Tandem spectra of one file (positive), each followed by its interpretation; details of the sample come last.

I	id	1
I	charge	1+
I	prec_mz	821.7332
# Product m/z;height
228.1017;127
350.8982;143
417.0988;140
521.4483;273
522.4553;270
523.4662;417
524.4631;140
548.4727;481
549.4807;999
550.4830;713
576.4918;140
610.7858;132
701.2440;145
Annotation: Composition C50H97N2O6+; not identified further. This ion alone may not settle the call. tR 13.4 min. CE 22.5.
Peak formulas, by exact mass: m/z 228.1017 C14H14NO2+ | m/z 549.4807 C30H65N2O6+ | m/z 550.4830 C34H64NO4+

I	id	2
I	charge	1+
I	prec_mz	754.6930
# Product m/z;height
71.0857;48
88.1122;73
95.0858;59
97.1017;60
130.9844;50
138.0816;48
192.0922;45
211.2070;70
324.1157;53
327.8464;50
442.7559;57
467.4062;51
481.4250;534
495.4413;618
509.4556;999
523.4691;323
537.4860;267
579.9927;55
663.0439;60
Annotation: triacylglycerol; TG 43:0; C46H88O6; [M+NH4]+. tR 13.4 min. CE 22.5.
Peak formulas, by exact mass: m/z 71.0857 C5H11+ | m/z 88.1122 C5H14N+ | m/z 95.0858 C7H11+ | m/z 97.1017 C7H13+ | m/z 211.2070 C14H27O+ | m/z 481.4250 C30H57O4+ | m/z 495.4413 C31H59O4+ | m/z 509.4556 C32H61O4+ | m/z 523.4691 C33H63O4+ | m/z 537.4860 C34H65O4+

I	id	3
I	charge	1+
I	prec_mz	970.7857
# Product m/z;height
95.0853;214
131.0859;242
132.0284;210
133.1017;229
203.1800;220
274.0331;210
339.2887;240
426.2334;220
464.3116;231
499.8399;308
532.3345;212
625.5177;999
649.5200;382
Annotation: Composition C63H104NO6+; not identified further. Likely class: Glycerolipids. tR 13.5 min. CE 22.5.
Peak formulas, by exact mass: m/z 95.0853 C7H11+ | m/z 131.0859 C10H11+ | m/z 133.1017 C10H13+ | m/z 203.1800 C15H23+ | m/z 274.0331 C13H8NO6+ | m/z 339.2887 C21H39O3+ | m/z 426.2334 C33H30+• | m/z 464.3116 C27H44O6+• | m/z 625.5177 C41H69O4+ | m/z 649.5200 C43H69O4+

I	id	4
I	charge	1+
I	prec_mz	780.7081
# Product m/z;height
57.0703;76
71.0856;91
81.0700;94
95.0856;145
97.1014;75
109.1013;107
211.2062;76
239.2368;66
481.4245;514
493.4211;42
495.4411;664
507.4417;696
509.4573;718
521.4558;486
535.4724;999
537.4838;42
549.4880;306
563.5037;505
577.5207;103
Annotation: [M+NH4]+ of TG 45:1, C48H90O6 (rule-based lipid annotation). Sum composition; the individual chains are not resolved. tR 13.6 min. CE 22.5.
Peak formulas, by exact mass: m/z 57.0703 C4H9+ | m/z 71.0856 C5H11+ | m/z 81.0700 C6H9+ | m/z 95.0856 C7H11+ | m/z 97.1014 C7H13+ | m/z 109.1013 C8H13+ | m/z 211.2062 C14H27O+ | m/z 239.2368 C16H31O+ | m/z 481.4245 C30H57O4+ | m/z 495.4411 C31H59O4+ | m/z 507.4417 C32H59O4+ | m/z 509.4573 C32H61O4+ | m/z 521.4558 C33H61O4+ | m/z 535.4724 C34H63O4+ | m/z 549.4880 C35H65O4+ | m/z 563.5037 C36H67O4+ | m/z 577.5207 C37H69O4+

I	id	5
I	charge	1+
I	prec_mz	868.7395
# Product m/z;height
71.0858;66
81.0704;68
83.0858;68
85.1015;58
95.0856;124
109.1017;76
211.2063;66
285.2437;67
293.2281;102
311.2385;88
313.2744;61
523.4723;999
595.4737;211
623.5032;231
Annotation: [M+NH4]+ of TG 52:6, C55H94O6 (rule-based lipid annotation). tR 13.6 min. CE 22.5.
Peak formulas, by exact mass: m/z 71.0858 C5H11+ | m/z 81.0704 C6H9+ | m/z 83.0858 C6H11+ | m/z 85.1015 C6H13+ | m/z 95.0856 C7H11+ | m/z 109.1017 C8H13+ | m/z 211.2063 C14H27O+ | m/z 285.2437 C17H33O3+ | m/z 293.2281 C22H29+ | m/z 311.2385 C22H31O+ | m/z 313.2744 C19H37O3+ | m/z 523.4723 C33H63O4+ | m/z 595.4737 C39H63O4+ | m/z 623.5032 C41H67O4+

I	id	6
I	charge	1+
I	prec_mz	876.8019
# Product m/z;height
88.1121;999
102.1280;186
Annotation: Composition C55H106NO6+; not identified further. tR 13.6 min. CE 22.5.

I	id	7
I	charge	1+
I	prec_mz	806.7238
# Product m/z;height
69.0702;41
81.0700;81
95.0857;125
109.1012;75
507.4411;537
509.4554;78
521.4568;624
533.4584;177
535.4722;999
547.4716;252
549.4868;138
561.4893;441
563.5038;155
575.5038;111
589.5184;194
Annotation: triacylglycerol; TG 47:2; C50H92O6; [M+NH4]+. tR 13.6 min. CE 22.5.
Peak formulas, by exact mass: m/z 69.0702 C5H9+ | m/z 81.0700 C6H9+ | m/z 95.0857 C7H11+ | m/z 109.1012 C8H13+ | m/z 507.4411 C32H59O4+ | m/z 509.4554 C32H61O4+ | m/z 521.4568 C33H61O4+ | m/z 533.4584 C34H61O4+ | m/z 535.4722 C34H63O4+ | m/z 547.4716 C35H63O4+ | m/z 549.4868 C35H65O4+ | m/z 561.4893 C36H65O4+ | m/z 563.5038 C36H67O4+ | m/z 575.5038 C37H67O4+ | m/z 589.5184 C38H69O4+

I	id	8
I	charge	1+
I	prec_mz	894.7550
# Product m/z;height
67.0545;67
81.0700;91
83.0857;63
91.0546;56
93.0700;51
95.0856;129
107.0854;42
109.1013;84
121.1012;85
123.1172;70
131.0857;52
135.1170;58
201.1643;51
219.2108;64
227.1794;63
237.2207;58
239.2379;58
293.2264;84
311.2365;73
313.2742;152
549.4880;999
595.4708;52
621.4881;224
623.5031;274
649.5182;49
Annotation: [M+NH4]+ of TG 54:7, C57H96O6 (rule-based lipid annotation). Only the total of carbons and double bonds is known. tR 13.6 min. CE 22.5.
Peak formulas, by exact mass: m/z 67.0545 C5H7+ | m/z 81.0700 C6H9+ | m/z 83.0857 C6H11+ | m/z 91.0546 C7H7+ | m/z 93.0700 C7H9+ | m/z 95.0856 C7H11+ | m/z 107.0854 C8H11+ | m/z 109.1013 C8H13+ | m/z 121.1012 C9H13+ | m/z 123.1172 C9H15+ | m/z 131.0857 C10H11+ | m/z 135.1170 C10H15+ | m/z 201.1643 C15H21+ | m/z 219.2108 C16H27+ | m/z 227.1794 C17H23+ | m/z 237.2207 C16H29O+ | m/z 239.2379 C16H31O+ | m/z 293.2264 C22H29+ | m/z 311.2365 C22H31O+ | m/z 313.2742 C19H37O3+ | m/z 549.4880 C35H65O4+ | m/z 595.4708 C39H63O4+ | m/z 621.4881 C41H65O4+ | m/z 623.5031 C41H67O4+ | m/z 649.5182 C43H69O4+

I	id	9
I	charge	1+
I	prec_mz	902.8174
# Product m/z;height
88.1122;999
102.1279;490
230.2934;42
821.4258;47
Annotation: Composition C57H108NO6+; not identified further. Likely class: Glycerolipids. tR 13.7 min. CE 22.5.

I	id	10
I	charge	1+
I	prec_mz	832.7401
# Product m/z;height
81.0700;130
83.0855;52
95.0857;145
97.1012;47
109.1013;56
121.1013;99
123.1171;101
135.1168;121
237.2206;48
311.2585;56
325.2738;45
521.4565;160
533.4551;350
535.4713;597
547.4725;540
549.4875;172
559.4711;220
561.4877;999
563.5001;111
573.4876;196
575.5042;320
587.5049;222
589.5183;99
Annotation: Lipid: TG 49:3 (C52H94O6, [M+NH4]+). tR 13.7 min. CE 22.5.
Peak formulas, by exact mass: m/z 81.0700 C6H9+ | m/z 83.0855 C6H11+ | m/z 95.0857 C7H11+ | m/z 97.1012 C7H13+ | m/z 109.1013 C8H13+ | m/z 121.1013 C9H13+ | m/z 123.1171 C9H15+ | m/z 135.1168 C10H15+ | m/z 237.2206 C16H29O+ | m/z 311.2585 C19H35O3+ | m/z 325.2738 C20H37O3+ | m/z 521.4565 C33H61O4+ | m/z 533.4551 C34H61O4+ | m/z 535.4713 C34H63O4+ | m/z 547.4725 C35H63O4+ | m/z 549.4875 C35H65O4+ | m/z 559.4711 C36H63O4+ | m/z 561.4877 C36H65O4+ | m/z 563.5001 C36H67O4+ | m/z 573.4876 C37H65O4+ | m/z 575.5042 C37H67O4+ | m/z 587.5049 C38H67O4+ | m/z 589.5183 C38H69O4+

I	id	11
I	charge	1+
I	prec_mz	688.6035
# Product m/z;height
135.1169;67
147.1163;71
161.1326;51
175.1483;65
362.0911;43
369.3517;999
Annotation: Level 3: CE 20:5 | C47H74O2 | [M+NH4]+. tR 13.7 min. CE 22.5.
Peak formulas, by exact mass: m/z 135.1169 C10H15+ | m/z 147.1163 C11H15+ | m/z 161.1326 C12H17+ | m/z 175.1483 C13H19+ | m/z 369.3517 C27H45+

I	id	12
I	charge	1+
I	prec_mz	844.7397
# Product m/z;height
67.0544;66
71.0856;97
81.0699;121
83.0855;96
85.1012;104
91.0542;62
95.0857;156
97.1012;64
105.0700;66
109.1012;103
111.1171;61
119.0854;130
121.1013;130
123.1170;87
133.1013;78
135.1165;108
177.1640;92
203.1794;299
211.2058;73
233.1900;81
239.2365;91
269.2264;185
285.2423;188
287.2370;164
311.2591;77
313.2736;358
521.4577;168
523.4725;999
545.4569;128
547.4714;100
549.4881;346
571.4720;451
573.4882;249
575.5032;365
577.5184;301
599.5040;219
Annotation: triacylglycerol; TG 50:4; C53H94O6; [M+NH4]+. tR 13.7 min. CE 22.5.
Peak formulas, by exact mass: m/z 67.0544 C5H7+ | m/z 71.0856 C5H11+ | m/z 81.0699 C6H9+ | m/z 83.0855 C6H11+ | m/z 85.1012 C6H13+ | m/z 91.0542 C7H7+ | m/z 95.0857 C7H11+ | m/z 97.1012 C7H13+ | m/z 105.0700 C8H9+ | m/z 109.1012 C8H13+ | m/z 111.1171 C8H15+ | m/z 119.0854 C9H11+ | m/z 121.1013 C9H13+ | m/z 123.1170 C9H15+ | m/z 133.1013 C10H13+ | m/z 135.1165 C10H15+ | m/z 177.1640 C13H21+ | m/z 203.1794 C15H23+ | m/z 211.2058 C14H27O+ | m/z 233.1900 C16H25O+ | m/z 239.2365 C16H31O+ | m/z 269.2264 C20H29+ | m/z 285.2423 C17H33O3+ | m/z 287.2370 C20H31O+ | m/z 311.2591 C19H35O3+ | m/z 313.2736 C19H37O3+ | m/z 521.4577 C33H61O4+ | m/z 523.4725 C33H63O4+ | m/z 545.4569 C35H61O4+ | m/z 547.4714 C35H63O4+ | m/z 549.4881 C35H65O4+ | m/z 571.4720 C37H63O4+ | m/z 573.4882 C37H65O4+ | m/z 575.5032 C37H67O4+ | m/z 577.5184 C37H69O4+ | m/z 599.5040 C39H67O4+

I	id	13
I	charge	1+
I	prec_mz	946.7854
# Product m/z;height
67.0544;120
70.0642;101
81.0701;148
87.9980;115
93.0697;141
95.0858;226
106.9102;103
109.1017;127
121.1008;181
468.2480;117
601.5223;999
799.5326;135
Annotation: Composition C61H104NO6+; not identified further. Likely class: Glycerolipids. tR 13.7 min. CE 22.5.
Peak formulas, by exact mass: m/z 67.0544 C5H7+ | m/z 81.0701 C6H9+ | m/z 93.0697 C7H9+ | m/z 95.0858 C7H11+ | m/z 109.1017 C8H13+ | m/z 121.1008 C9H13+ | m/z 468.2480 C28H36O6+•

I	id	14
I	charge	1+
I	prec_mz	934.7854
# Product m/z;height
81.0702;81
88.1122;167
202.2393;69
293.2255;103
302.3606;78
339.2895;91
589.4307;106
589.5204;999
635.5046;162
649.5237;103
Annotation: Composition C60H104NO6+; not identified further. Likely class: Glycerolipids. tR 13.8 min. CE 22.5.
Peak formulas, by exact mass: m/z 81.0702 C6H9+ | m/z 293.2255 C22H29+ | m/z 339.2895 C21H39O3+ | m/z 589.4307 C35H59NO6+• | m/z 589.5204 C38H69O4+ | m/z 635.5046 C42H67O4+ | m/z 649.5237 C39H71NO6+•

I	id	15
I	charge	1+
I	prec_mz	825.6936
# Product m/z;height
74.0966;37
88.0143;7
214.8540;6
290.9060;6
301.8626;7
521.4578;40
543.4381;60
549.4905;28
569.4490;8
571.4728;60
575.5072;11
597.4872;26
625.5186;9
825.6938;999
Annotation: Ion C51H94NaO6+, likely [M+Na]+ of C51H94O6; structure open. Likely class: Glycerolipids. tR 13.8 min. CE 22.5.
Peak formulas, by exact mass: m/z 521.4578 C33H61O4+ | m/z 549.4905 C35H65O4+ | m/z 597.4872 C37H66NaO4+ | m/z 625.5186 C39H70NaO4+ | m/z 825.6938 C51H94NaO6+ precursor

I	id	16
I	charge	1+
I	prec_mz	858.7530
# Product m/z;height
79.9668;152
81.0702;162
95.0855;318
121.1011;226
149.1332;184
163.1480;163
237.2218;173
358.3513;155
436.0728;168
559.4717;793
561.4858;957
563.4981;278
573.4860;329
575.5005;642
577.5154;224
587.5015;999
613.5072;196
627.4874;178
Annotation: [M+NH4]+ of TG 51:4, C54H96O6 (rule-based lipid annotation). tR 13.8 min. CE 22.5.
Peak formulas, by exact mass: m/z 81.0702 C6H9+ | m/z 95.0855 C7H11+ | m/z 121.1011 C9H13+ | m/z 149.1332 C11H17+ | m/z 163.1480 C12H19+ | m/z 237.2218 C16H29O+ | m/z 559.4717 C36H63O4+ | m/z 561.4858 C36H65O4+ | m/z 573.4860 C37H65O4+ | m/z 575.5005 C37H67O4+ | m/z 577.5154 C37H69O4+ | m/z 587.5015 C38H67O4+ | m/z 613.5072 C39H67NO4+•

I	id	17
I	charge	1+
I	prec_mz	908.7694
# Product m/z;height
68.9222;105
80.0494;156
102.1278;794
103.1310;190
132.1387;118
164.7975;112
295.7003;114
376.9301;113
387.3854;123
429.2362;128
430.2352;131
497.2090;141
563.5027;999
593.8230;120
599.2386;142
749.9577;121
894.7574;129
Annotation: Composition C58H102NO6+; not identified further. Likely class: Glycerolipids. tR 13.9 min. CE 22.5.
Peak formulas, by exact mass: m/z 563.5027 C36H67O4+ | m/z 894.7574 C57H100NO6+ (loss of CH2)

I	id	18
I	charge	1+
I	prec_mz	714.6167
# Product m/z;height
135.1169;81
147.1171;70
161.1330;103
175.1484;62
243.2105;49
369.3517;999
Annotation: [M+NH4]+ of CE 22:6, C49H76O2 (rule-based lipid annotation). tR 13.9 min. CE 22.5.
Peak formulas, by exact mass: m/z 135.1169 C10H15+ | m/z 147.1171 C11H15+ | m/z 161.1330 C12H17+ | m/z 175.1484 C13H19+ | m/z 243.2105 C18H27+ | m/z 369.3517 C27H45+

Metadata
Organism: Homo sapiens
Mass spectrometer: Thermo Q Exactive Orbitrap
Study design: Monophasic lipid extraction was characterised in HepG2 cancer cells. Cells were treated with a desaturase inhibitor for 24 h and compared with untreated controls to see changes in lipid families.
Material: HepG2 cells
Time: 24 h
Strain: HepG2
Treatment: desaturase inhibitor
Method: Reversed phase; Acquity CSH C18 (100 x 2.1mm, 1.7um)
Project: Monophasic lipidomics extraction in cancer cell line
